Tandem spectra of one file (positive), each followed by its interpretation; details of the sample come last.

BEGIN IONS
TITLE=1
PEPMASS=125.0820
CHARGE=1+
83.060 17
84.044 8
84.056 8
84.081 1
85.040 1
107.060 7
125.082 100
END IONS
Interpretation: Ion formula C5H9N4+; adduct and structure open. RT 11.7 min.
Annotated peaks: 125.082 precursor; 84.056 C3H6N3+; 83.060 C4H7N2+

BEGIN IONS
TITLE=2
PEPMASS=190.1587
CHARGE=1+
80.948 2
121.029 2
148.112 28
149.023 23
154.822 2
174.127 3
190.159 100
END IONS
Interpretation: Ion formula C13H20N+; adduct and structure open. RT 8.5 min.
Ranked candidates for C13H19N [M+H]+: 4% 3,3-dimethyl-6-propan-2-yl-1,2-dihydroindole, CC(C)c1ccc2c(c1)NCC2(C)C; 4% 2-methyl-8-propan-2-yl-1,2,3,4-tetrahydroquinoline, CC1CCc2cccc(C(C)C)c2N1; 4% 3,3-dimethyl-7-propan-2-yl-1,2-dihydroindole, CC(C)c1cccc2c1NCC2(C)C; 88% other
Annotated peaks: 190.159 precursor; 174.127 C12H16N+; 148.112 C10H14N+

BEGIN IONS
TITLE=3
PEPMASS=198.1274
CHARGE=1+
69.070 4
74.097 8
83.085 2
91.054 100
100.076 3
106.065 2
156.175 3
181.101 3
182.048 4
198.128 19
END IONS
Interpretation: Ion formula C14H16N+; adduct and structure open. RT 11.8 min.
Annotated peaks: 198.128 precursor; 91.054 C7H7+; 69.070 C5H9+

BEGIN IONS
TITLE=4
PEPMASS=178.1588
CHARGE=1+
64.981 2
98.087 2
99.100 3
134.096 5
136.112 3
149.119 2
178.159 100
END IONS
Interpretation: Likely formula C12H19N ([M+H]+, ion C12H20N+). RT 11.7 min.
Ranked candidates: 16% triethyl(phenyl)azanium, CC[N+](CC)(CC)c1ccccc1 as [M]+; 7% 5-ethyl-N-methyl-2-propan-2-ylaniline, CCc1ccc(C(C)C)c(NC)c1 as [M+H]+; 4% 3,4-dimethyl-6-[(E)-2-methylbut-1-enyl]-3,4-dihydropyridine, CCC(C)=CC1=CC(C)C(C)C=N1 as [M+H]+; 73% other
Annotated peaks: 178.159 precursor; 149.119 C10H15N+•; 136.112 C9H14N+; 134.096 C9H12N+

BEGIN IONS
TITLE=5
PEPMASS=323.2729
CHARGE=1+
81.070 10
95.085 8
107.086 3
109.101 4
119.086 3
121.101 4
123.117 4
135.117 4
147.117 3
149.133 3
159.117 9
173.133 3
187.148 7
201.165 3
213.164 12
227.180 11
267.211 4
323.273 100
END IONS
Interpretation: Ion formula C24H35+; adduct and structure open. RT 6.7 min.
Annotated peaks: 323.273 precursor; 267.211 C20H27+; 227.180 C17H23+; 213.164 C16H21+; 187.148 C14H19+; 173.133 C13H17+; 159.117 C12H15+; 149.133 C11H17+; 147.117 C11H15+; 135.117 C10H15+; 123.117 C9H15+; 121.101 C9H13+; 119.086 C9H11+; 109.101 C8H13+; 107.086 C8H11+; 95.085 C7H11+; 81.070 C6H9+

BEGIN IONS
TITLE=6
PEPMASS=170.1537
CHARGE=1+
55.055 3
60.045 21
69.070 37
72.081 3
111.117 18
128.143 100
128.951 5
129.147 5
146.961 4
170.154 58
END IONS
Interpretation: Ion formula C10H20NO+; adduct and structure open. RT 11.8 min.
Annotated peaks: 170.154 precursor; 128.143 C8H18N+; 111.117 C8H15+; 69.070 C5H9+; 60.045 C2H6NO+

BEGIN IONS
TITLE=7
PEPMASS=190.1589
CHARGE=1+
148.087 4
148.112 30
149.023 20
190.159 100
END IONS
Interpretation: Ion formula C13H20N+; adduct and structure open. RT 8.0 min.
Ranked candidates for C13H19N [M+H]+: 4% 3,3-dimethyl-6-propan-2-yl-1,2-dihydroindole, CC(C)c1ccc2c(c1)NCC2(C)C; 4% 2-methyl-8-propan-2-yl-1,2,3,4-tetrahydroquinoline, CC1CCc2cccc(C(C)C)c2N1; 4% 3,3-dimethyl-7-propan-2-yl-1,2-dihydroindole, CC(C)c1cccc2c1NCC2(C)C; 88% other
Annotated peaks: 190.159 precursor; 148.112 C10H14N+

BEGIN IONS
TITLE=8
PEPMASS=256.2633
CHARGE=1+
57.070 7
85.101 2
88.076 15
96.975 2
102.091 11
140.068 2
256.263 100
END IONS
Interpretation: [M+H]+ of C16H33NO: Palmitamide, CCCCCCCCCCCCCCCC(N)=O, or an isomer much like it. Likely class: Fatty Acyls. RT 7.6 min.
Ranked candidates for C16H33NO [M+H]+: 91% Palmitamide, CCCCCCCCCCCCCCCC(N)=O; 9% other
Annotated peaks: 256.263 precursor; 102.091 C5H12NO+; 88.076 C4H10NO+; 85.101 C6H13+; 57.070 C4H9+

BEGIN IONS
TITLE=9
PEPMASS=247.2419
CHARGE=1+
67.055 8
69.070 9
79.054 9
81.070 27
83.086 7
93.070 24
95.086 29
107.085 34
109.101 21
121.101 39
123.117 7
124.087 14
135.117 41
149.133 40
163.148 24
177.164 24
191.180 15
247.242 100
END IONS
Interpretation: Ion formula C18H31+; adduct and structure open. RT 6.9 min.
Annotated peaks: 247.242 precursor; 191.180 C14H23+; 177.164 C13H21+; 163.148 C12H19+; 149.133 C11H17+; 135.117 C10H15+; 123.117 C9H15+; 121.101 C9H13+; 109.101 C8H13+; 107.085 C8H11+; 95.086 C7H11+; 93.070 C7H9+; 83.086 C6H11+; 81.070 C6H9+; 79.054 C6H7+; 69.070 C5H9+; 67.055 C5H7+

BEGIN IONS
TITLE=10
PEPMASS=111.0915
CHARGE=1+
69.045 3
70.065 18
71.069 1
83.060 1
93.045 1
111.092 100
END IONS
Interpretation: Ion formula C6H11N2+; adduct and structure open. RT 11.8 min.
Annotated peaks: 111.092 precursor; 83.060 C4H7N2+; 70.065 C4H8N+; 69.045 C3H5N2+

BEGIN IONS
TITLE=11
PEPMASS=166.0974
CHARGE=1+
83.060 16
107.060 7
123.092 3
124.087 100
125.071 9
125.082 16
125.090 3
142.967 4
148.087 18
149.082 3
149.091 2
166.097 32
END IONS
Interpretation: Likely formula C8H11N3O ([M+H]+, ion C8H12N3O+). RT 11.8 min.
Ranked candidates for C8H11N3O [M+H]+: 9% N-(2,5-dimethylpyrimidin-4-yl)acetamide, CC(=O)Nc1nc(C)ncc1C (in silico); 4% CC(=O)Nc1cnc(C)nc1C (in silico); 4% CC(=O)Nc1nc(C)cnc1C (in silico); 83% other
Annotated peaks: 166.097 precursor; 148.087 C8H10N3+; 125.071 C6H9N2O+; 124.087 C6H10N3+; 107.060 C6H7N2+; 83.060 C4H7N2+

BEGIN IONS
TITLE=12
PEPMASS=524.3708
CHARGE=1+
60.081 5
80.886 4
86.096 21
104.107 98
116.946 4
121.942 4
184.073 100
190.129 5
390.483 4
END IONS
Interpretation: Level 3: LPC 18:0 | C26H54NO7P | [M+H]+. Branching and the place of the chain on the backbone are not determined. RT 6.9 min.
Annotated peaks: 184.073 C5H15NO4P+; 104.107 C5H14NO+; 86.096 C5H12N+; 60.081 C3H10N+

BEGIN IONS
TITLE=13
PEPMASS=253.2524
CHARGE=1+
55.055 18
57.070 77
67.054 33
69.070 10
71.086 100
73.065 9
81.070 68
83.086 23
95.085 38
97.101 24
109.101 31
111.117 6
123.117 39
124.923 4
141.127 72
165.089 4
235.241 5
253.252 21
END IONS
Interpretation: Ion formula C17H33O+; adduct and structure open. RT 7.1 min.
Annotated peaks: 253.252 precursor; 235.241 C17H31+; 141.127 C9H17O+; 123.117 C9H15+; 111.117 C8H15+; 109.101 C8H13+; 97.101 C7H13+; 95.085 C7H11+; 83.086 C6H11+; 81.070 C6H9+; 73.065 C4H9O+; 71.086 C5H11+; 69.070 C5H9+; 67.054 C5H7+; 57.070 C4H9+; 55.055 C4H7+

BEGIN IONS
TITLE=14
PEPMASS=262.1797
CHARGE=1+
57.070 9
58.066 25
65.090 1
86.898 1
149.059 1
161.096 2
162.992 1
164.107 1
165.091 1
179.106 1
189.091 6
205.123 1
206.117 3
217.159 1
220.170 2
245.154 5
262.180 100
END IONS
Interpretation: Ion formula C16H24NO2+; adduct and structure open. RT 11.8 min.
Annotated peaks: 262.180 precursor; 245.154 C16H21O2+; 220.170 C14H22NO+; 217.159 C15H21O+; 206.117 C12H16NO2+; 189.091 C12H13O2+; 164.107 C10H14NO+; 161.096 C11H13O+; 58.066 C3H8N+; 57.070 C4H9+

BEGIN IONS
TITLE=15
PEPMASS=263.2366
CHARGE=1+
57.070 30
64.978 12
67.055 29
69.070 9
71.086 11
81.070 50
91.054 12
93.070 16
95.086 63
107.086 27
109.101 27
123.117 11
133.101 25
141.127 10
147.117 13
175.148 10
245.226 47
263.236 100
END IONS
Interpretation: Ion formula C18H31O+; adduct and structure open. RT 7.1 min.
Annotated peaks: 263.236 precursor; 245.226 C18H29+; 175.148 C13H19+; 147.117 C11H15+; 141.127 C9H17O+; 133.101 C10H13+; 123.117 C9H15+; 109.101 C8H13+; 107.086 C8H11+; 95.086 C7H11+; 93.070 C7H9+; 91.054 C7H7+; 81.070 C6H9+; 71.086 C5H11+; 69.070 C5H9+; 67.055 C5H7+; 57.070 C4H9+

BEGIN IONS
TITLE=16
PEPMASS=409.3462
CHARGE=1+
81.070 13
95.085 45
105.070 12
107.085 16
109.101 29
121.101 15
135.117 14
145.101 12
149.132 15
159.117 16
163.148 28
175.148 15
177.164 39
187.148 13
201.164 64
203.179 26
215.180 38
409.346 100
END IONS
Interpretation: Ion formula C29H45O+; adduct and structure open. RT 8.0 min.
Annotated peaks: 409.346 precursor; 215.180 C16H23+; 203.179 C15H23+; 201.164 C15H21+; 187.148 C14H19+; 177.164 C13H21+; 175.148 C13H19+; 163.148 C12H19+; 159.117 C12H15+; 149.132 C11H17+; 145.101 C11H13+; 135.117 C10H15+; 121.101 C9H13+; 109.101 C8H13+; 107.085 C8H11+; 105.070 C8H9+; 95.085 C7H11+; 81.070 C6H9+

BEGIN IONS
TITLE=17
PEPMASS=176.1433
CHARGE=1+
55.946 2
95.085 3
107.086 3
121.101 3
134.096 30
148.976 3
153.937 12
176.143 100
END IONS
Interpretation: Ion formula C12H18N+; adduct and structure open. RT 8.1 min.
Annotated peaks: 176.143 precursor; 134.096 C9H12N+; 121.101 C9H13+; 107.086 C8H11+; 95.085 C7H11+

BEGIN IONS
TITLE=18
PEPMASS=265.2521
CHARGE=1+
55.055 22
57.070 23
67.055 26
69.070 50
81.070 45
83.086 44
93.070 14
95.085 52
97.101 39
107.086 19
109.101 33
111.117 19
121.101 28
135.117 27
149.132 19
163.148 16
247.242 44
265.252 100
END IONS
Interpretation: [M+H-H2O]+ of FA 18:1, C18H34O2; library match, given at the level the spectrum supports. The chain is known only by its carbons and double bonds. RT 7.0 min.
Annotated peaks: 265.252 precursor; 247.242 C18H31+; 163.148 C12H19+; 149.132 C11H17+; 135.117 C10H15+; 121.101 C9H13+; 111.117 C8H15+; 109.101 C8H13+; 107.086 C8H11+; 97.101 C7H13+; 95.085 C7H11+; 93.070 C7H9+; 83.086 C6H11+; 81.070 C6H9+; 69.070 C5H9+; 67.055 C5H7+; 57.070 C4H9+; 55.055 C4H7+

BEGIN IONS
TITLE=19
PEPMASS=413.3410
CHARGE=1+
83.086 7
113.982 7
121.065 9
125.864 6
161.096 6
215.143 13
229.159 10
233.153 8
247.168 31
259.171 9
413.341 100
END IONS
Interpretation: Ion formula C28H45O2+; adduct and structure open. RT 7.7 min.
Annotated peaks: 413.341 precursor; 247.168 C16H23O2+; 233.153 C15H21O2+; 229.159 C16H21O+; 215.143 C15H19O+; 161.096 C11H13O+; 121.065 C8H9O+; 83.086 C6H11+

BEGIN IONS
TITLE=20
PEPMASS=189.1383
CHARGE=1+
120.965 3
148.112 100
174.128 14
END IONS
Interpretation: Ion formula C12H17N2+; adduct and structure open. RT 9.2 min.
Annotated peaks: 148.112 C10H14N+

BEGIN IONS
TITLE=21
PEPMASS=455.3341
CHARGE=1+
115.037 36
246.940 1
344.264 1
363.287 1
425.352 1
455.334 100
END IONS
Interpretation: Ion formula C24H48NaO6+; adduct and structure open. RT 7.0 min.
Annotated peaks: 455.334 precursor; 115.037 C3H8NaO3+

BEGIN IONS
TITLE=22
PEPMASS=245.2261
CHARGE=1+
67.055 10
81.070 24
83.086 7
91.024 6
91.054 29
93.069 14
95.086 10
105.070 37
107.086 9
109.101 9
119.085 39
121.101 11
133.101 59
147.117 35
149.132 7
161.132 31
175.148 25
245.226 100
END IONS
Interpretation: Ion formula C18H29+; adduct and structure open. RT 7.1 min.
Annotated peaks: 245.226 precursor; 175.148 C13H19+; 161.132 C12H17+; 149.132 C11H17+; 147.117 C11H15+; 133.101 C10H13+; 121.101 C9H13+; 119.085 C9H11+; 109.101 C8H13+; 107.086 C8H11+; 105.070 C8H9+; 95.086 C7H11+; 93.069 C7H9+; 91.054 C7H7+; 83.086 C6H11+; 81.070 C6H9+; 67.055 C5H7+

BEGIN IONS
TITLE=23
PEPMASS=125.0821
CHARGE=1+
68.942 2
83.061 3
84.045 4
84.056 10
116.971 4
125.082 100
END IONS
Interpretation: Ion formula C5H9N4+; adduct and structure open. RT 11.0 min.
Annotated peaks: 125.082 precursor; 84.056 C3H6N3+; 83.061 C4H7N2+

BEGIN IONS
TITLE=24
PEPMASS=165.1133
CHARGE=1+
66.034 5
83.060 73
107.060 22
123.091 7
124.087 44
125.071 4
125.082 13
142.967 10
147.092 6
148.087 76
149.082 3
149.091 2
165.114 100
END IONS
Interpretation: Ion formula C8H13N4+; adduct and structure open. RT 11.8 min.
Annotated peaks: 165.114 precursor; 149.082 C7H9N4+; 148.087 C8H10N3+; 125.082 C5H9N4+; 124.087 C6H10N3+; 123.091 C7H11N2+; 107.060 C6H7N2+; 83.060 C4H7N2+; 66.034 C4H4N+

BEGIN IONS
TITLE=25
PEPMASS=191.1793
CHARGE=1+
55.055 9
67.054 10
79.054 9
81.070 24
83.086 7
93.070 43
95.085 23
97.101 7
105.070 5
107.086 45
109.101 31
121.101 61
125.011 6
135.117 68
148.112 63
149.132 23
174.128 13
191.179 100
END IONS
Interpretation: Ion formula C14H23+; adduct and structure open. RT 6.9 min.
Annotated peaks: 191.179 precursor; 149.132 C11H17+; 135.117 C10H15+; 121.101 C9H13+; 109.101 C8H13+; 107.086 C8H11+; 105.070 C8H9+; 97.101 C7H13+; 95.085 C7H11+; 93.070 C7H9+; 83.086 C6H11+; 81.070 C6H9+; 79.054 C6H7+; 67.054 C5H7+; 55.055 C4H7+

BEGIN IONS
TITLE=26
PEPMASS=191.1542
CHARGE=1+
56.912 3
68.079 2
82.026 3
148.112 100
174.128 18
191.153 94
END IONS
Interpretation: Likely formula C12H18N2 ([M+H]+, ion C12H19N2+). RT 8.5 min.
Ranked candidates for C12H18N2 [M+H]+: 12% 1-(3,4-dimethylphenyl)piperazine, Cc1ccc(N2CCNCC2)cc1C; 10% 1-(2,3-dimethylphenyl)piperazine, Cc1cccc(N2CCNCC2)c1C; 8% 1-(3,5-dimethylphenyl)piperazine, Cc1cc(C)cc(N2CCNCC2)c1; 70% other
Annotated peaks: 191.153 precursor; 174.128 C12H16N+; 148.112 C10H14N+

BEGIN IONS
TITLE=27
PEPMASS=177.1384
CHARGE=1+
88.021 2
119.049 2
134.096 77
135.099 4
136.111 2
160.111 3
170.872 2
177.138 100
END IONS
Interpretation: Likely formula C11H16N2 ([M+H]+, ion C11H17N2+). RT 11.7 min.
Ranked candidates for C11H16N2 [M+H]+: 20% 1-(3-Methylphenyl)piperazine, Cc1cccc(N2CCNCC2)c1; 5% 1-(4-methylphenyl)piperazine, Cc1ccc(N2CCNCC2)cc1; 3% Ortho-Methylphenylpiperazine, Cc1ccccc1N1CCNCC1; 3% 1-methyl-3-phenylpiperazine, CN1CCNC(c2ccccc2)C1; 69% other
Annotated peaks: 177.138 precursor; 160.111 C11H14N+; 134.096 C9H12N+

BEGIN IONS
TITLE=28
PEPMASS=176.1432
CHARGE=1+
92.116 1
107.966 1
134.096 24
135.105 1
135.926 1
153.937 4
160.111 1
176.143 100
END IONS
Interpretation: Ion formula C12H18N+; adduct and structure open. RT 8.9 min.
Annotated peaks: 176.143 precursor; 160.111 C11H14N+; 134.096 C9H12N+

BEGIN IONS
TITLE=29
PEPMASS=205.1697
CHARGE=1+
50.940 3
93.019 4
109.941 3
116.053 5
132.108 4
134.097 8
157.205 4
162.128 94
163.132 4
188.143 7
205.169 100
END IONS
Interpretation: Likely formula C13H20N2 ([M+H]+, ion C13H21N2+). RT 11.7 min.
Annotated peaks: 205.169 precursor; 188.143 C13H18N+; 162.128 C11H16N+; 134.097 C9H12N+

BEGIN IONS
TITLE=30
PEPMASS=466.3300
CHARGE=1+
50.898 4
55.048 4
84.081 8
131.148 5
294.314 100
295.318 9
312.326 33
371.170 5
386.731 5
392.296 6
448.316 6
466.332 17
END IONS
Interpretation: Likely formula C23H48NO6P ([M+H]+, ion C23H49NO6P+). Likely class: Glycerophospholipids. RT 7.0 min.
Ranked candidates for C23H48NO6P [M+H]+: 9% CCCCCCCCC=CCCCCCCCCNCCOP(=O)(O)OCC(O)CO (in silico); 91% other
Annotated peaks: 466.332 precursor; 312.326 C20H42NO+; 294.314 C20H40N+; 84.081 C5H10N+

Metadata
Organism or sample type: Rattus
Instrument: Q Exactive
Preparation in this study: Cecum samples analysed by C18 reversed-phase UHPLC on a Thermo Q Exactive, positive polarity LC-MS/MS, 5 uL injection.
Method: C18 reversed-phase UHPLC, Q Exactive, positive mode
Material: cecum
Study: SEED - Rat Cecum
